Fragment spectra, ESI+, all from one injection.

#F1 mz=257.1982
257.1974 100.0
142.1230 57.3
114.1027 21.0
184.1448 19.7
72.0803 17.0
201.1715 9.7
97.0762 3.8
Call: Fragment formulas: 201.1715 C9H21N4O+, 184.1448 C9H18N3O+, 142.1230 C8H16NO+, 114.1027 C5H12N3+, 97.0762 C5H9N2+, 72.0803 C4H10N+. C12H25N4O2+; most likely C12H24N4O2 as [M+H]+. No structure assigned. Elutes at 3.0 min.

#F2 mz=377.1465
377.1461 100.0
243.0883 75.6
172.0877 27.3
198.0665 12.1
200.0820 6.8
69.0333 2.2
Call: Fragment formulas: 198.0665 C11H8N3O+, 172.0877 C10H10N3+. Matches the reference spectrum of Riboflavin. Formula C17H20N4O6, ion [M+H]+, structure c1(=O)nc2n(CC(O)C(O)C(O)CO)c3cc(C)c(C)cc3nc-2c(=O)[nH]1. Elutes at 4.0 min.

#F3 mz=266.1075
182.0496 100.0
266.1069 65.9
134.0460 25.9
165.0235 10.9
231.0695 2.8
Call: Assigned ions: 182.0496 C6H8N5S+, 165.0235 C6H5N4S+, 134.0460 C5H4N5+. C11H16N5OS+; most likely C11H15N5OS as [M+H]+. No structure assigned. Elutes at 4.9 min.
Chance of each structure for C11H15N5OS [M+H]+: 0.37 CSc1nc(NCC=C(C)CO)c2[nH]cnc2n1; 0.09 CSc1nc(NC(O)C=C(C)C)c2[nH]cnc2n1; 0.54 none of these

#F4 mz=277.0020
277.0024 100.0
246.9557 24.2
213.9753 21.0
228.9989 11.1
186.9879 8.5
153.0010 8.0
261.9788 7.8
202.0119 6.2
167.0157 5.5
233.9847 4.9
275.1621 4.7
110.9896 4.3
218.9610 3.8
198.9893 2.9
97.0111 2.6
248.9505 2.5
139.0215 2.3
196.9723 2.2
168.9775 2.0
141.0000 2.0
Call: Fragments: 246.9557 C8H7O3S3+, 228.9989 C9H9O3S2+. C10H13O3S3+; most likely C10H12O3S3 as [M+H]+. No structure assigned. Elutes at 9.8 min.
Chance of each structure for C10H12O3S3 [M+H]+: 0.19 COC1=C(SC)C(=O)C(SC)=C(SC)C1=O (in silico); 0.81 none of these

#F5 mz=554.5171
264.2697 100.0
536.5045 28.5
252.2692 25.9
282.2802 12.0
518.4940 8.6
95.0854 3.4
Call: C34H68NO4+; most likely C34H67NO4 as [M+H]+. No structure assigned. Elutes at 20.5 min.

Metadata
Species: Burkholderia cenocepacia
MS platform: impact II
Preparation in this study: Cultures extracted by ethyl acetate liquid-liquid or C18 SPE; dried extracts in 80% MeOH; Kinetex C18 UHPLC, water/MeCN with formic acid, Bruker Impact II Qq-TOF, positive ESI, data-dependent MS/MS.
Sample metadata: medium: SCFM2; dose: 30 uM; extract: C18 solid-phase extraction; time: 48 h; strain: J2315
Project: Burkholderia trimethoprim SCFM2vsLB
Repository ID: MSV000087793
